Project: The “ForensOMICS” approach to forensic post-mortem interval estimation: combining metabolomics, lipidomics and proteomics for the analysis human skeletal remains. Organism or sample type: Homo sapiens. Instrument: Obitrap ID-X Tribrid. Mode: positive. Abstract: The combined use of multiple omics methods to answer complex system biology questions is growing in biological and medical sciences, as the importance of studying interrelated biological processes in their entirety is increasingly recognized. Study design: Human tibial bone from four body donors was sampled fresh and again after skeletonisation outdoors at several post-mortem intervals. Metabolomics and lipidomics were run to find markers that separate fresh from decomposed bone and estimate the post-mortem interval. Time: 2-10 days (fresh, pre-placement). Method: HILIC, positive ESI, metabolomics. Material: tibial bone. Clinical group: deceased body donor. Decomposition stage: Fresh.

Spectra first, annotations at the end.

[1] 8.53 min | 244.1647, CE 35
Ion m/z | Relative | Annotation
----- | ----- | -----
131.081 | 999 | C5H11N2O2+ (C6H11NO lost)
86.060 | 592 | C4H8NO+ (C7H14N2O2 lost)
86.096 | 166 | C5H12N+ (C6H10N2O3 lost)
145.097 | 85 | C6H13N2O2+ (C5H9NO lost)
237.760 | 73 | 
68.049 | 72 | C4H6N+ (C7H16N2O3 lost)
70.937 | 62 | 
76.002 | 55 | CH2NO3+ (C10H20N2 lost)
101.877 | 51 | 
[2] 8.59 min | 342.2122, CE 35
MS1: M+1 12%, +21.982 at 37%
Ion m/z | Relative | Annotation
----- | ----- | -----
127.086 | 999 | C6H11N2O+
70.065 | 933 | C4H8N+
155.081 | 863 | C7H11N2O2+ (C8H17N3O2 lost)
86.096 | 303 | C5H12N+
268.165 | 204 | C13H22N3O3+ (C2H6N2O lost)
325.148 | 169 | 
313.001 | 144 | 
77.940 | 129 | 
184.801 | 126 | 
112.970 | 121 | 
150.037 | 114 | 
72.035 | 108 | 
[3] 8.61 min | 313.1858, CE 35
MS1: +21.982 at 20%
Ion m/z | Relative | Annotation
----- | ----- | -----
143.117 | 999 | C7H15N2O+ (C7H10N2O3 lost)
70.065 | 989 | C4H8N+
86.060 | 237 | C4H8NO+
143.081 | 188 | C6H11N2O2+ (C8H14N2O2 lost)
200.139 | 124 | C9H18N3O2+ (C5H7NO2 lost)
127.086 | 122 | C6H11N2O+ (C8H14N2O3 lost)
114.102 | 94 | C5H12N3+ (C9H13NO4 lost)
155.081 | 87 | C7H11N2O2+ (C7H14N2O2 lost)
156.096 | 77 | 
169.132 | 68 | C9H17N2O+ (C5H8N2O3 lost)
[4] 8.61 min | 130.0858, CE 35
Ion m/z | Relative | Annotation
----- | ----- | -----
70.065 | 999 | C4H8N+ (C2H4O2 lost)
88.112 | 473 | 
57.070 | 338 | C4H9+ (C2H3NO2 lost)
130.086 | 176 | C6H12NO2+ precursor
74.096 | 174 | C4H12N+ (C2O2 lost)
84.080 | 130 | C5H10N+ (CH2O2 lost)
50.986 | 63 | 
54.955 | 46 | 
58.941 | 38 | 
[5] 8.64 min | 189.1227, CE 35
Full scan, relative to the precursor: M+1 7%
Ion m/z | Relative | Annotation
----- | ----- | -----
86.096 | 999 | C5H12N+ (C3H5NO3 lost)
132.101 | 379 | C6H14NO2+ (C2H3NO lost)
143.117 | 164 | C7H15N2O+ (CH2O2 lost)
52.907 | 36 | 
[6] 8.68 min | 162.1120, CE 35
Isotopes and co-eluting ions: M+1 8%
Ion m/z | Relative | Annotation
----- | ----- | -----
162.112 | 999 | C7H16NO3+ precursor
103.038 | 405 | C4H7O3+ (C3H9N lost)
60.080 | 372 | C3H10N+ (C4H6O3 lost)
85.028 | 230 | C4H5O2+ (C3H11NO lost)
102.091 | 181 | C5H12NO+ (C2H4O2 lost)
57.033 | 46 | C3H5O+ (C4H11NO2 lost)
58.065 | 32 | C3H8N+ (C4H8O3 lost)
59.073 | 30 | 
[7] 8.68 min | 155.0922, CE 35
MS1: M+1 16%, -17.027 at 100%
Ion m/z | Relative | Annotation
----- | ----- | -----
95.060 | 999 | C5H7N2+ (CH4N2O lost)
112.086 | 423 | C5H10N3+ (HNCO lost)
138.066 | 380 | C6H8N3O+ (NH3 lost)
83.060 | 174 | C4H7N2+ (C2H4N2O lost)
68.049 | 110 | C4H6N+ (C2H5N3O lost)
147.864 | 81 | 
70.032 | 68 | 
[8] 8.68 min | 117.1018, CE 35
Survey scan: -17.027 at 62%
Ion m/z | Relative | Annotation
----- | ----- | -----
72.080 | 999 | C4H10N+ (CH3NO lost)
100.075 | 670 | C5H10NO+ (NH3 lost)
57.070 | 214 | C4H9+ (CH4N2O lost)
56.049 | 176 | C3H6N+ (C2H7NO lost)
70.065 | 54 | C4H8N+ (CH5NO lost)
100.112 | 50 | 
55.054 | 40 | C4H7+ (CH6N2O lost)
57.057 | 27 | 
58.065 | 24 | 
[9] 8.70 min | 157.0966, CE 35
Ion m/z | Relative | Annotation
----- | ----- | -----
70.065 | 999 | C4H8N+ (C3H5NO2 lost)
157.096 | 632 | C7H13N2O2+ precursor
111.091 | 289 | C6H11N2+ (CH2O2 lost)
115.086 | 146 | C5H11N2O+ (C2H2O lost)
139.901 | 127 | 
72.080 | 125 | C4H10N+ (C3H3NO2 lost)
119.871 | 123 | 
85.959 | 108 | 
[10] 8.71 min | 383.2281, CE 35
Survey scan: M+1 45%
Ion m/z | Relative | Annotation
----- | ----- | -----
183.148 | 999 | C10H19N2O+
70.065 | 912 | C4H8N+
173.092 | 733 | C7H13N2O3+
383.232 | 258 | 
211.143 | 256 | C11H19N2O2+ (C7H12N2O3 lost)
116.070 | 246 | C5H10NO2+
296.159 | 207 | C14H22N3O4+ (C4H9NO lost)
167.045 | 181 | 
258.816 | 174 | 
312.221 | 168 | 
197.244 | 158 | 
[11] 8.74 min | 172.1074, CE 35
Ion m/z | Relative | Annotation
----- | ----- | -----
84.080 | 999 | C5H10N+ (C2H4N2O2 lost)
99.018 | 370 | C3H3N2O2+ (C4H11N lost)
72.044 | 361 | C3H6NO+ (C4H8N2O lost)
70.065 | 360 | C4H8N+ (C3H6N2O2 lost)
155.081 | 283 | C7H11N2O2+ (NH3 lost)
162.025 | 253 | 
172.107 | 240 | C7H14N3O2+ precursor
159.041 | 222 | 
82.073 | 217 | 
[12] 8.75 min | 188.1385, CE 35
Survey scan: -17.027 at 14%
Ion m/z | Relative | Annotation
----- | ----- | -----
86.096 | 999 | C5H12N+ (C3H6N2O2 lost)
84.080 | 615 | C5H10N+ (C3H8N2O2 lost)
188.139 | 479 | C8H18N3O2+ precursor
143.117 | 386 | C7H15N2O+ (CH3NO lost)
129.102 | 255 | C6H13N2O+ (C2H5NO lost)
119.974 | 150 | 
170.128 | 147 | C8H16N3O+ (H2O lost)
86.980 | 140 | 
100.886 | 130 | 
[13] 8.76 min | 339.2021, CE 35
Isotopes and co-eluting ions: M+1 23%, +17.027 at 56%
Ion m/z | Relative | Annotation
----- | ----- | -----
339.202 | 999 | C16H27N4O4+ precursor
129.102 | 958 | C6H13N2O+
242.149 | 937 | C11H20N3O3+ (C5H7NO lost)
70.065 | 401 | C4H8N+
72.080 | 238 | C4H10N+
142.049 | 159 | C6H8NO3+ (C10H19N3O lost)
86.060 | 132 | C4H8NO+
211.106 | 93 | C10H15N2O3+ (C6H12N2O lost)
202.135 | 64 | 
171.076 | 62 | C7H11N2O3+ (C9H16N2O lost)
148.125 | 61 | 
185.836 | 60 | 
69.946 | 60 | 
210.218 | 59 | 
156.891 | 57 | 
[14] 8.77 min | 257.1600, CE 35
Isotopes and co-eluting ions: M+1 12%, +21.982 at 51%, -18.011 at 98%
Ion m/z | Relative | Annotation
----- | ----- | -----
70.065 | 999 | C4H8N+ (C7H13N3O3 lost)
127.086 | 708 | C6H11N2O+ (C5H10N2O2 lost)
155.081 | 399 | C7H11N2O2+ (C4H10N2O lost)
129.102 | 149 | C6H13N2O+ (C5H8N2O2 lost)
84.080 | 109 | C5H10N+ (C6H11N3O3 lost)
226.117 | 109 | C10H16N3O3+ (CH5N lost)
126.883 | 53 | 
103.086 | 50 | C4H11N2O+ (C7H10N2O2 lost)
235.818 | 47 | 
237.770 | 47 | 
64.025 | 42 | 
[15] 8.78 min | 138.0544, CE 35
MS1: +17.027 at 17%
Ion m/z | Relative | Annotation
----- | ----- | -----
138.054 | 999 | C7H8NO2+ precursor
94.065 | 217 | C6H8N+ (CO2 lost)
110.059 | 201 | C6H8NO+ (CO lost)
96.044 | 49 | C5H6NO+ (C2H2O lost)
72.879 | 42 | 
71.916 | 34 | 
[16] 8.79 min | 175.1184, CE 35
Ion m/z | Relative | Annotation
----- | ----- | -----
116.070 | 999 | C5H10NO2+ (CH5N3 lost)
175.118 | 583 | C6H15N4O2+ precursor
70.065 | 524 | C4H8N+ (C2H7N3O2 lost)
98.059 | 423 | C5H8NO+ (CH7N3O lost)
71.049 | 303 | C4H7O+ (C2H8N4O lost)
130.097 | 282 | C5H12N3O+ (CH3NO lost)
60.055 | 226 | 
158.092 | 207 | C6H12N3O2+ (NH3 lost)
115.086 | 151 | C5H11N2O+ (CH4N2O lost)
78.006 | 146 | 
151.940 | 136 | 
87.044 | 136 | 
95.981 | 130 | 
56.956 | 124 | 
106.869 | 121 | 
[17] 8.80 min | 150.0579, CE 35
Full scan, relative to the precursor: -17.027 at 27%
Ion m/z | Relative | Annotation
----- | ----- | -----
56.049 | 999 | C3H6N+ (C2H6O2S lost)
61.010 | 836 | C2H5S+ (C3H7NO2 lost)
104.052 | 445 | C4H10NS+ (CH2O2 lost)
133.031 | 256 | C5H9O2S+ (NH3 lost)
102.054 | 147 | C4H8NO2+ (CH4S lost)
107.857 | 123 | 
74.060 | 115 | 
127.058 | 114 | 
107.880 | 104 | 
[18] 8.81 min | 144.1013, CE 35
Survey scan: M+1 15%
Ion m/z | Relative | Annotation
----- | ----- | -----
58.065 | 999 | C3H8N+ (C4H6O2 lost)
144.101 | 663 | C7H14NO2+ precursor
59.073 | 477 | 
98.096 | 84 | C6H12N+ (CH2O2 lost)
72.080 | 75 | C4H10N+ (C3H4O2 lost)
69.006 | 70 | 
84.052 | 68 | 
94.065 | 61 | C6H8N+ (CH6O2 lost)
106.129 | 59 | 
[19] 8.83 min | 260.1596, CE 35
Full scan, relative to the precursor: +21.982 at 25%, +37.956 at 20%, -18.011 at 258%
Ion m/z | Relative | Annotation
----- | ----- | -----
86.096 | 999 | C5H12N+ (C6H10N2O4 lost)
132.101 | 554 | C6H14NO2+ (C5H8N2O2 lost)
189.123 | 550 | C8H17N2O3+ (C3H5NO lost)
143.117 | 208 | C7H15N2O+ (C4H7NO3 lost)
158.915 | 170 | 
76.027 | 162 | 
[20] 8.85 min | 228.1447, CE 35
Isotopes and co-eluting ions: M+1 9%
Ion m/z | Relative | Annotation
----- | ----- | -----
169.096 | 999 | C8H13N2O2+ (CH5N3 lost)
141.101 | 676 | C7H13N2O+ (C2H5N3O lost)
228.145 | 675 | C9H18N5O2+ precursor
98.059 | 380 | C5H8NO+ (C4H10N4O lost)
99.055 | 182 | C4H7N2O+ (C5H11N3O lost)
60.055 | 124 | 
160.004 | 80 | 
183.076 | 78 | 
118.889 | 76 | 
96.993 | 76 | 
74.982 | 75 | 
59.936 | 75 | 

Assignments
1 (244.1647): C11H22N3O3+; most likely C11H21N3O3 as [M+H]+. No structure assigned. Likely class: Carboxylic acids and derivatives.
Candidates for C11H21N3O3 [M+H]+, with the chance of each: 7% CCC(C)C(N)C(=O)N1CC(O)CC1C(N)=O; 3% CC(C)CC(N)C(=O)N1CC(O)CC1C(N)=O (in silico); 90% something else
2 (342.2122): C15H28N5O4+; most likely C15H27N5O4 as [M+H]+. No structure assigned. Likely class: Polypeptides.
3 (313.1858): C14H25N4O4+; most likely C14H24N4O4 as [M+H]+. No structure assigned. Likely class: Carboxylic acids and derivatives.
4 (130.0858): C6H12NO2+; most likely C6H11NO2 as [M+H]+. No structure assigned.
Candidates for C6H11NO2 [M+H]+, with the chance of each: 4% 2-iminohexanoic acid, CCCCC(=N)C(=O)O; 4% 2-imino-3-methylpentanoic acid, CCC(C)C(=N)C(=O)O; 3% Pipecolic acid, O=C(O)C1CCCCN1; 89% something else
5 (189.1227): C8H17N2O3+; most likely C8H16N2O3 as [M+H]+. No structure assigned. Likely class: Carboxylic acids and derivatives.
Candidates for C8H16N2O3 [M+H]+, with the chance of each: 16% Gly-Ile, CCC(C)C(NC(=O)CN)C(=O)O; 12% Gly-Leu, CC(C)CC(NC(=O)CN)C(=O)O; 72% something else
6 (162.1120): Ion formula C7H16NO3+; adduct and structure open. Likely class: Organonitrogen compounds.
7 (155.0922): C6H11N4O+; most likely C6H10N4O as [M+H]+. No structure assigned.
Candidates for C6H10N4O [M+H]+, with the chance of each: 48% 2-(1H-imidazol-5-yl)ethylurea, NC(=O)NCCc1cnc[nH]1; 4% 2-(1H-imidazol-2-yl)ethylurea, NC(=O)NCCc1ncc[nH]1; 48% something else
8 (117.1018): Ion formula C5H13N2O+; adduct and structure open.
Candidates for C5H12N2O [M+H]+, with the chance of each: 13% N-(4-aminobutyl)formamide, NCCCCNC=O (in silico); 87% something else
9 (157.0966): C7H13N2O2+; most likely C7H12N2O2 as [M+H]+. No structure assigned. Likely class: Carboxylic acids and derivatives.
Candidates for C7H12N2O2 [M+H]+, with the chance of each: 17% 4-Homoectoine, CC1=NCCCC(C(=O)O)N1; 83% something else
10 (383.2281): C18H31N4O5+; most likely C18H30N4O5 as [M+H]+. No structure assigned. Likely class: Polypeptides.
Candidates for C18H30N4O5 [M+H]+, with the chance of each: 7% CCC(C)C(NC(=O)C1CCCN1)C(=O)NCC(=O)N1CCCC1C(=O)O (in silico); 6% CC(C)CC(NC(=O)C1CCCN1)C(=O)NCC(=O)N1CCCC1C(=O)O (in silico); 87% something else
11 (172.1074): C7H14N3O2+; most likely C7H13N3O2 as [M+H]+. No structure assigned.
Candidates for C7H13N3O2 [M+H]+, with the chance of each: 17% 5-(4-aminobutyl)imidazolidine-2,4-dione, NCCCCC1NC(=O)NC1=O; 83% something else
12 (188.1385): C8H18N3O2+; most likely C8H17N3O2 as [M+H]+. No structure assigned. Likely class: Carboxylic acids and derivatives.
Candidates for C8H17N3O2 [M+H]+, with the chance of each: 8% NCCCCCNC(=O)CNC=O (in silico); 7% 2-amino-N-(5-formamidopentyl)acetamide, NCC(=O)NCCCCCNC=O; 85% something else
13 (339.2021): C16H27N4O4+; most likely C16H26N4O4 as [M+H]+. No structure assigned. Likely class: Carboxylic acids and derivatives.
14 (257.1600): C11H21N4O3+; most likely C11H20N4O3 as [M+H]+. No structure assigned.
Candidates for C11H20N4O3 [M+H]+, with the chance of each: 10% CNC(=O)C(C)NC(=O)C1CCCN1C(=O)CN (in silico); 90% something else
15 (138.0544): Ion formula C7H8NO2+; adduct and structure open.
16 (175.1184): C6H14N4O2, [M+H]+: Arginine or an isomer (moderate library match). C(=N)(N)NCCCC(N)C(=O)O. (Organic acids and derivatives / Carboxylic acids and derivatives)
17 (150.0579): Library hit: Methionine; C5H11NO2S; [M+H]+; OC(=O)C(N)CCSC. Class: Organic acids and derivatives / Carboxylic acids and derivatives.
18 (144.1013): Ion formula C7H14NO2+; adduct and structure open.
19 (260.1596): C11H22N3O4+; most likely C11H21N3O4 as [M+H]+. No structure assigned. Likely class: Polypeptides.
Candidates for C11H21N3O4 [M+H]+, with the chance of each: 45% Ala-Gly-Leu, CC(C)CC(NC(=O)CNC(=O)C(C)N)C(=O)O; 7% Ala-Gly-Ile, CCC(C)C(NC(=O)CNC(=O)C(C)N)C(=O)O; 48% something else
20 (228.1447): C9H18N5O2+; most likely C9H17N5O2 as [M+H]+. No structure assigned. Likely class: Carboxylic acids and derivatives.
Candidates for C9H17N5O2 [M+H]+, with the chance of each: 15% CC1NC(=O)C(CCCNC(=N)N)NC1=O (in silico); 85% something else
